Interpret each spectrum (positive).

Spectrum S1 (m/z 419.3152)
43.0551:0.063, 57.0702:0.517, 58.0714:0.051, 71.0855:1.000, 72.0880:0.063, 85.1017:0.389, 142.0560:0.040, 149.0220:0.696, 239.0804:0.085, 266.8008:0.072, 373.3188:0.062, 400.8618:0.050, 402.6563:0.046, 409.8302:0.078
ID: C26H42O4, seen as [M+H]+. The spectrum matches Bis(3,5,5-trimethylhexyl) phthalate, CC(C)(C)CC(C)CCOC(=O)c1ccccc1C(=O)OCCC(C)CC(C)(C)C (MSI level 2). Could also be Maxacalcitol (C=C1C(=CC=C2CCCC3(C)C2CCC3C(C)OCCC(C)(C)O)CC(O)CC1O). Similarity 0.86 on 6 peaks.
Annotated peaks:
  149.0220 C8H5O3+
  85.1017 C6H13+
  71.0855 C5H11+
  57.0702 C4H9+
  43.0551 C3H7+

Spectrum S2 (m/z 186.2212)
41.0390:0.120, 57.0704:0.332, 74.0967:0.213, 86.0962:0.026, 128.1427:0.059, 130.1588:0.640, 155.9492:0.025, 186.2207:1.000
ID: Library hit: Tributylamine; C12H27N; [M+H]+; CCCCN(CCCC)CCCC. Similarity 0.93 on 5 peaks.
Annotated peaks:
  186.2207 C12H28N+ precursor
  130.1588 C8H20N+ (piece *N(CCCC)CCCC)
  128.1427 C8H18N+ (piece *N(CCCC)CCCC)
  86.0962 C5H12N+
  74.0967 C4H12N+
  57.0704 C4H9+ (piece *CCCC)

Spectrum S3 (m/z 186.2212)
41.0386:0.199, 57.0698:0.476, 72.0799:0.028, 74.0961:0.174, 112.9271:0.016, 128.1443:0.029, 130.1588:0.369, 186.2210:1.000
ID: [M+H]+, C12H27N, CCCCN(CCCC)CCCC, Tributylamine [level 2]. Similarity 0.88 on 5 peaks.
Annotated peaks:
  186.2210 C12H28N+ precursor
  130.1588 C8H20N+ (piece *N(CCCC)CCCC)
  74.0961 C4H12N+
  72.0799 C4H10N+
  57.0698 C4H9+ (piece *CCCC)

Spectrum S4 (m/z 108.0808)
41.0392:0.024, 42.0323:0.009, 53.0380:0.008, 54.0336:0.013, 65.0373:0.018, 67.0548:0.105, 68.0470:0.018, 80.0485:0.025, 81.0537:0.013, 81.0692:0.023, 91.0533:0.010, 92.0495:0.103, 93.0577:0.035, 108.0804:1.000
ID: Formula C7H9N, ion [M+H]+. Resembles 2,6-Dimethylpyridine (Cc1cccc(C)n1) but not peak for peak; possibly an isomer. Belongs to Organoheterocyclic compounds > Pyridines and derivatives. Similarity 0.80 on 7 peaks.
Annotated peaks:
  108.0804 C7H10N+ precursor
  93.0577 C6H7N+•
  92.0495 C6H6N+
  80.0485 C5H6N+
  67.0548 C5H7+
  41.0392 C3H5+

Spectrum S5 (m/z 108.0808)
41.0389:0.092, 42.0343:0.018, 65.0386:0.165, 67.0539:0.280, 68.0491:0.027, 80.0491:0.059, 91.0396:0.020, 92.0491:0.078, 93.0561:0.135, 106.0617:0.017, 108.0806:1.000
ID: 2,6-Dimethylpyridine, C7H9N, [M+H]+, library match (level 2). SMILES Cc1cccc(C)n1. Class: Organoheterocyclic compounds > Pyridines and derivatives. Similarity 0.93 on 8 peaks.
Annotated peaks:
  108.0806 C7H10N+ precursor
  93.0561 C6H7N+•
  92.0491 C6H6N+
  80.0491 C5H6N+
  67.0539 C5H7+
  65.0386 C5H5+
  42.0343 C2H4N+
  41.0389 C3H5+

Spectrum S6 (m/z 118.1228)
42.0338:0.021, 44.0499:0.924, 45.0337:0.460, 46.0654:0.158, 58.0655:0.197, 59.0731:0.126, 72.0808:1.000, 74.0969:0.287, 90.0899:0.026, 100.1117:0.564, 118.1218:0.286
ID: [M+H]+ of N,N-Diethylethanolamine (C6H15NO); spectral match. CCN(CC)CCO. Class: Organic nitrogen compounds > Organonitrogen compounds. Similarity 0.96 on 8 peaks.
Annotated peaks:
  118.1218 C6H16NO+ precursor
  100.1117 C6H14N+
  74.0969 C4H12N+
  72.0808 C4H10N+
  58.0655 C3H8N+
  46.0654 C2H8N+
  45.0337 C2H5O+
  44.0499 C2H6N+

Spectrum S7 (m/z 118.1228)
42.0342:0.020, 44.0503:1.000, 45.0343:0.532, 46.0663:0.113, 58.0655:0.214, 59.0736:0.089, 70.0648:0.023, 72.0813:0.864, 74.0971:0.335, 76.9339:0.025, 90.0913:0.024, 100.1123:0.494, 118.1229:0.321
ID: Level 2: N,N-Diethylethanolamine | C6H15NO | [M+H]+ | C(O)CN(CC)CC. Belongs to Organic nitrogen compounds > Organonitrogen compounds. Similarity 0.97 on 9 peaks.
Annotated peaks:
  118.1229 C6H16NO+ precursor
  100.1123 C6H14N+
  74.0971 C4H12N+
  72.0813 C4H10N+
  70.0648 C4H8N+
  58.0655 C3H8N+
  45.0343 C2H5O+
  44.0503 C2H6N+

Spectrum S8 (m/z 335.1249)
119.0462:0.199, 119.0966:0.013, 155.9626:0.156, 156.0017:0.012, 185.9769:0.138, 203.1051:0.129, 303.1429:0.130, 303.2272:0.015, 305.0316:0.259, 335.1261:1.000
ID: Unassigned.

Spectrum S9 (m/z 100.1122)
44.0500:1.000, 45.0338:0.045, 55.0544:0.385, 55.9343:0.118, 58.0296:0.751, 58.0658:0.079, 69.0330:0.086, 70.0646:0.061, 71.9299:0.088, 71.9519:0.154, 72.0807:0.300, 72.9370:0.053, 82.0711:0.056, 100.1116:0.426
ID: C6H14N+; most likely C6H13N as [M+H]+. No structure assigned. (p = 0.96).
Candidates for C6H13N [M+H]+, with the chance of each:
  CC1CCCCN1, p=13%
  Cyclohexylamine, NC1CCCCC1, p=6%
  2,5-dimethylpyrrolidine, CC1CCC(C)N1, p=3%
  none of these, p=78%
Annotated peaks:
  100.1116 C6H14N+ precursor
  72.0807 C4H10N+
  70.0646 C4H8N+
  58.0658 C3H8N+
  55.0544 C4H7+
  44.0500 C2H6N+

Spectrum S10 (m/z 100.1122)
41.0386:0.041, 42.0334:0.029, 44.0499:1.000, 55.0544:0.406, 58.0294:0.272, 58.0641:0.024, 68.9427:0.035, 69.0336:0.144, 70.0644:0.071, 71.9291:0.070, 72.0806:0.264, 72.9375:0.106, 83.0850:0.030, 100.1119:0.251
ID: C6H14N+; most likely C6H13N as [M+H]+. No structure assigned. (p = 0.97).
Candidates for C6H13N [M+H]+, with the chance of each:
  CC1CCCCN1, p=13%
  Cyclohexylamine, NC1CCCCC1, p=6%
  2,5-dimethylpyrrolidine, CC1CCC(C)N1, p=3%
  none of these, p=78%
Annotated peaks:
  100.1119 C6H14N+ precursor
  72.0806 C4H10N+
  70.0644 C4H8N+
  55.0544 C4H7+
  44.0499 C2H6N+
  41.0386 C3H5+

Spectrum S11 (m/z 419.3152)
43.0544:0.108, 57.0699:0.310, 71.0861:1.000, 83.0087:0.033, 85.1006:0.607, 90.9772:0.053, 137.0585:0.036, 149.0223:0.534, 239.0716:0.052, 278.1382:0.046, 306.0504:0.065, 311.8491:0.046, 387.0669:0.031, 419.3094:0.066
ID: Neutral formula C26H42O4 ([M+H]+); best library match Bis(3,5,5-trimethylhexyl) phthalate, SMILES CC(CCOC(=O)c1ccccc1C(=O)OCCC(C)CC(C)(C)C)CC(C)(C)C. Could also be Maxacalcitol (C=C1C(=CC=C2CCCC3(C)C2CCC3C(C)OCCC(C)(C)O)CC(O)CC1O). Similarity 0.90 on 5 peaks.
Annotated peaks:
  149.0223 C8H5O3+
  85.1006 C6H13+
  71.0861 C5H11+
  57.0699 C4H9+
  43.0544 C3H7+

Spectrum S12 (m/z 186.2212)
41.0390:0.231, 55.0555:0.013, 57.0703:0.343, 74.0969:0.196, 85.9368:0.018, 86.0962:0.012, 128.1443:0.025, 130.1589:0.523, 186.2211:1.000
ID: Tributylamine, C12H27N, [M+H]+, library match (level 2). SMILES CCCCN(CCCC)CCCC. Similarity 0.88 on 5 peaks.
Annotated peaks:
  186.2211 C12H28N+ precursor
  130.1589 C8H20N+ (piece *N(CCCC)CCCC)
  86.0962 C5H12N+
  74.0969 C4H12N+
  57.0703 C4H9+ (piece *CCCC)

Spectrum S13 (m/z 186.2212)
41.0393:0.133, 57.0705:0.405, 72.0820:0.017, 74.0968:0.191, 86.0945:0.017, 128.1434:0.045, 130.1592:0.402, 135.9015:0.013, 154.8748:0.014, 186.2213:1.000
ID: Putatively Tributylamine (C12H27N, [M+H]+): CCCCN(CCCC)CCCC. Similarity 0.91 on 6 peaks.
Annotated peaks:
  186.2213 C12H28N+ precursor
  130.1592 C8H20N+ (piece *N(CCCC)CCCC)
  128.1434 C8H18N+ (piece *N(CCCC)CCCC)
  74.0968 C4H12N+
  57.0705 C4H9+ (piece *CCCC)

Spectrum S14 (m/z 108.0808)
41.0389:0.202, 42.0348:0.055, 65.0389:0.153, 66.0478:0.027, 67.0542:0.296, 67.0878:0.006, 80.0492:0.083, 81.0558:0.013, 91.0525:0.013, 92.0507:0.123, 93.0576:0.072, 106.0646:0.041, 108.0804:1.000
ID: Neutral formula C7H9N ([M+H]+); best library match 2,6-Dimethylpyridine, SMILES Cc1cccc(C)n1. Class: Pyridines and derivatives. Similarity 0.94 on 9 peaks.
Annotated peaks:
  108.0804 C7H10N+ precursor
  93.0576 C6H7N+•
  80.0492 C5H6N+
  67.0542 C5H7+
  65.0389 C5H5+
  41.0389 C3H5+

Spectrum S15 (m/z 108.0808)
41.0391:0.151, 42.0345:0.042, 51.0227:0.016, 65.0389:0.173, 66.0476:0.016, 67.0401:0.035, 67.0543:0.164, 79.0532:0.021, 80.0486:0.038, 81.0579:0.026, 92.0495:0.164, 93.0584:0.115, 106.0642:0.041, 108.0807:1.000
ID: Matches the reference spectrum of 2,6-Dimethylpyridine. Formula C7H9N, ion [M+H]+, structure Cc1cccc(C)n1. Compound class: Pyridines and derivatives. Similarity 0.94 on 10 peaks.
Annotated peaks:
  108.0807 C7H10N+ precursor
  92.0495 C6H6N+
  80.0486 C5H6N+
  79.0532 C6H7+
  67.0543 C5H7+
  65.0389 C5H5+
  42.0345 C2H4N+
  41.0391 C3H5+

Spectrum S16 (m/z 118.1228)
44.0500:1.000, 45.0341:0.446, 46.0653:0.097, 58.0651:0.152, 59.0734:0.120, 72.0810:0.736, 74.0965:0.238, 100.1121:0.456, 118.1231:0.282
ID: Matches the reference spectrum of N,N-Diethylethanolamine. Formula C6H15NO, ion [M+H]+, structure CCN(CC)CCO. Belongs to Organic nitrogen compounds / Organonitrogen compounds. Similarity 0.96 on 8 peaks.
Annotated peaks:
  118.1231 C6H16NO+ precursor
  100.1121 C6H14N+
  74.0965 C4H12N+
  72.0810 C4H10N+
  58.0651 C3H8N+
  46.0653 C2H8N+
  45.0341 C2H5O+
  44.0500 C2H6N+

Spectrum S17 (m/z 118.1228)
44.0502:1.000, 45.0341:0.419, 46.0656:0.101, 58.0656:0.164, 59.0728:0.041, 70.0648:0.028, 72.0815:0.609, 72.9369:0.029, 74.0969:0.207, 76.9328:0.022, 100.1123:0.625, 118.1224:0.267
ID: N,N-Diethylethanolamine, C6H15NO, [M+H]+, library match (level 2). SMILES C(C)N(CC)CCO. Compound class: Organonitrogen compounds. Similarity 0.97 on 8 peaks.
Annotated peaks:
  118.1224 C6H16NO+ precursor
  100.1123 C6H14N+
  74.0969 C4H12N+
  72.0815 C4H10N+
  70.0648 C4H8N+
  58.0656 C3H8N+
  46.0656 C2H8N+
  45.0341 C2H5O+
  44.0502 C2H6N+

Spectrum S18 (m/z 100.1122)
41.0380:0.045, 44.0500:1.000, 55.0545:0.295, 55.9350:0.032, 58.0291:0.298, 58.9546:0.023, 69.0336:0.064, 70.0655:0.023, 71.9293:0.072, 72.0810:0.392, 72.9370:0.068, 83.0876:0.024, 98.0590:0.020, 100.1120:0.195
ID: C6H14N+; most likely C6H13N as [M+H]+. No structure assigned. (p = 0.97).
Candidates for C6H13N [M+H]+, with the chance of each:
  CC1CCCCN1, p=13%
  Cyclohexylamine, NC1CCCCC1, p=6%
  2,5-dimethylpyrrolidine, CC1CCC(C)N1, p=3%
  none of these, p=78%
Annotated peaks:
  100.1120 C6H14N+ precursor
  72.0810 C4H10N+
  55.0545 C4H7+
  44.0500 C2H6N+
  41.0380 C3H5+

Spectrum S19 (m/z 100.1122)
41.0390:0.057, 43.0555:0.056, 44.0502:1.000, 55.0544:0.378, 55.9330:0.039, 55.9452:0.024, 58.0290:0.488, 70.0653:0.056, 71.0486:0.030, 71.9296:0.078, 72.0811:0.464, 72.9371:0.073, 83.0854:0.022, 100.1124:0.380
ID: C6H14N+; most likely C6H13N as [M+H]+. No structure assigned. (p = 0.97).
Candidates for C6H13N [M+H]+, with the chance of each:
  CC1CCCCN1, p=13%
  Cyclohexylamine, NC1CCCCC1, p=6%
  2,5-dimethylpyrrolidine, CC1CCC(C)N1, p=3%
  none of these, p=78%
Annotated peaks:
  100.1124 C6H14N+ precursor
  72.0811 C4H10N+
  70.0653 C4H8N+
  55.0544 C4H7+
  44.0502 C2H6N+
  41.0390 C3H5+

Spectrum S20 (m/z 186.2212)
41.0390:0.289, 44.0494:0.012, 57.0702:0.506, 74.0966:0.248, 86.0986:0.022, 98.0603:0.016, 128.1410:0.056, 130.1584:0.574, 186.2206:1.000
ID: Ion formula C12H28N+; adduct and structure open. Class: Organonitrogen compounds. (p = 1.00).
Annotated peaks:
  186.2206 C12H28N+ precursor
  130.1584 C8H20N+
  74.0966 C4H12N+
  57.0702 C4H9+
  41.0390 C3H5+

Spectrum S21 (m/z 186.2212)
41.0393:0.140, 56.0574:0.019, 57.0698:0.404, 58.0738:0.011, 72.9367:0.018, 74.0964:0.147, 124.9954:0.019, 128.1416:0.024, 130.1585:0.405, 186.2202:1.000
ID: Ion formula C12H28N+; adduct and structure open. Class: Organonitrogen compounds. (p = 1.00).
Annotated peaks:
  186.2202 C12H28N+ precursor
  130.1585 C8H20N+
  74.0964 C4H12N+
  57.0698 C4H9+
  41.0393 C3H5+

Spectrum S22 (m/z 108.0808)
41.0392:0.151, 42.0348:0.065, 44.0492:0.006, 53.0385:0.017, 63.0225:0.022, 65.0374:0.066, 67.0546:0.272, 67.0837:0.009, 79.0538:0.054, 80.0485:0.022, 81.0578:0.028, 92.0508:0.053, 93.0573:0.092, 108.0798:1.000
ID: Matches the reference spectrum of 2,6-Dimethylpyridine. Formula C7H9N, ion [M+H]+, structure c1ccc(C)nc1C. (Organoheterocyclic compounds > Pyridines and derivatives). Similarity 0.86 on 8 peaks.
Annotated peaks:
  108.0798 C7H10N+ precursor
  93.0573 C6H7N+•
  80.0485 C5H6N+
  79.0538 C6H7+
  67.0546 C5H7+
  65.0374 C5H5+
  42.0348 C2H4N+
  41.0392 C3H5+

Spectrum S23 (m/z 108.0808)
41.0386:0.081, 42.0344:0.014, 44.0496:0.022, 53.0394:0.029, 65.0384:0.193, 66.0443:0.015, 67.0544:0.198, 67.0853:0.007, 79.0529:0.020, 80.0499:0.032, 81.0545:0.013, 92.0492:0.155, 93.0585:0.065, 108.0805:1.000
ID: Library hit: 2,6-Dimethylpyridine; C7H9N; [M+H]+; Cc1cccc(C)n1. (Organoheterocyclic compounds > Pyridines and derivatives). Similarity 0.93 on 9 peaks.
Annotated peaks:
  108.0805 C7H10N+ precursor
  92.0492 C6H6N+
  80.0499 C5H6N+
  67.0544 C5H7+
  65.0384 C5H5+
  42.0344 C2H4N+
  41.0386 C3H5+

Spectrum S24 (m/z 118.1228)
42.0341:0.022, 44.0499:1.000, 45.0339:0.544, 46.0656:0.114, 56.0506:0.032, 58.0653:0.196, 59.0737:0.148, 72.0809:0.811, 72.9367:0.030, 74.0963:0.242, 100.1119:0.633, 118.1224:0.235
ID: Neutral formula C6H15NO ([M+H]+); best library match N,N-Diethylethanolamine, SMILES CCN(CC)CCO. Belongs to Organic nitrogen compounds / Organonitrogen compounds. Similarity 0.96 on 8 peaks.
Annotated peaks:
  118.1224 C6H16NO+ precursor
  100.1119 C6H14N+
  74.0963 C4H12N+
  72.0809 C4H10N+
  58.0653 C3H8N+
  46.0656 C2H8N+
  45.0339 C2H5O+
  44.0499 C2H6N+

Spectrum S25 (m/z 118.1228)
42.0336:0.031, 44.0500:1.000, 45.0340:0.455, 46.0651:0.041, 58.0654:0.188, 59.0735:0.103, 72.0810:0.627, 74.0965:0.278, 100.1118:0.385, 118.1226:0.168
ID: Putatively N,N-Diethylethanolamine (C6H15NO, [M+H]+): CCN(CC)CCO. Belongs to Organic nitrogen compounds / Organonitrogen compounds. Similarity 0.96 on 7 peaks.
Annotated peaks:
  118.1226 C6H16NO+ precursor
  100.1118 C6H14N+
  74.0965 C4H12N+
  72.0810 C4H10N+
  58.0654 C3H8N+
  46.0651 C2H8N+
  45.0340 C2H5O+
  44.0500 C2H6N+

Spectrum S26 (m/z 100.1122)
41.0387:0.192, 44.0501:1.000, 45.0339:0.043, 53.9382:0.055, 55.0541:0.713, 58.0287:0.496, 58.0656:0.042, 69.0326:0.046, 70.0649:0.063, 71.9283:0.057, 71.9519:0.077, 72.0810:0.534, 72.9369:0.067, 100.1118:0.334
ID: C6H14N+; most likely C6H13N as [M+H]+. No structure assigned. (p = 0.97).
Candidates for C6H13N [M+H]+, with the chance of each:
  CC1CCCCN1, p=13%
  Cyclohexylamine, NC1CCCCC1, p=6%
  2,5-dimethylpyrrolidine, CC1CCC(C)N1, p=3%
  none of these, p=78%
Annotated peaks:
  100.1118 C6H14N+ precursor
  72.0810 C4H10N+
  70.0649 C4H8N+
  58.0656 C3H8N+
  55.0541 C4H7+
  44.0501 C2H6N+
  41.0387 C3H5+

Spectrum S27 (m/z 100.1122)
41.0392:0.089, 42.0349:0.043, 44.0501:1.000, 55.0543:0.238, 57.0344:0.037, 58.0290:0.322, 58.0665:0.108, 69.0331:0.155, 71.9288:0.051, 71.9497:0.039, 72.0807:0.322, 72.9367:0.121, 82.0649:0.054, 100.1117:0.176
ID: C6H14N+; most likely C6H13N as [M+H]+. No structure assigned. (p = 0.96).
Candidates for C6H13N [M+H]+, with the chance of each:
  CC1CCCCN1, p=13%
  Cyclohexylamine, NC1CCCCC1, p=6%
  2,5-dimethylpyrrolidine, CC1CCC(C)N1, p=3%
  none of these, p=78%
Annotated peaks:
  100.1117 C6H14N+ precursor
  72.0807 C4H10N+
  55.0543 C4H7+
  44.0501 C2H6N+
  41.0392 C3H5+

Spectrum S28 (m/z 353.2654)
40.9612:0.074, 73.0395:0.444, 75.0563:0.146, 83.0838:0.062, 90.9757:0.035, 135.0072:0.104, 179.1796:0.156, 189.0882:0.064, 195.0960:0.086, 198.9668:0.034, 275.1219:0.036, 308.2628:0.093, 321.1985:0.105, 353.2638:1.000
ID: No confident match or formula.

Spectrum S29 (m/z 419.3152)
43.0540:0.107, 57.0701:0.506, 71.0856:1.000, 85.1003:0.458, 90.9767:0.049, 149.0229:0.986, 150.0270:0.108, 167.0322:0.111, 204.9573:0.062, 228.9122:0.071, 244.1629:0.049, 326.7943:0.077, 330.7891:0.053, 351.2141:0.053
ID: C26H42O4, seen as [M+H]+. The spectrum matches Bis(3,5,5-trimethylhexyl) phthalate, CC(CCOC(=O)c1ccccc1C(=O)OCCC(C)CC(C)(C)C)CC(C)(C)C (MSI level 2). Isomers are not excluded. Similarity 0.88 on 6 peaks.
Annotated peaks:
  149.0229 C8H5O3+
  85.1003 C6H13+
  71.0856 C5H11+
  57.0701 C4H9+
  43.0540 C3H7+

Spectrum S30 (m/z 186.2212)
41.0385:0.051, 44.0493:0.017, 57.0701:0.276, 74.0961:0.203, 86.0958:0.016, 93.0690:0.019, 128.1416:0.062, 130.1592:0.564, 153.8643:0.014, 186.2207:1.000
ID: Tributylamine, C12H27N, [M+H]+, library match (level 2). SMILES CCCCN(CCCC)CCCC. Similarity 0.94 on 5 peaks.
Annotated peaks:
  186.2207 C12H28N+ precursor
  130.1592 C8H20N+ (piece *N(CCCC)CCCC)
  86.0958 C5H12N+
  74.0961 C4H12N+
  57.0701 C4H9+ (piece *CCCC)

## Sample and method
Organism: Homo sapiens
Instrument: 6545 Q-TOF LC/MS
Title: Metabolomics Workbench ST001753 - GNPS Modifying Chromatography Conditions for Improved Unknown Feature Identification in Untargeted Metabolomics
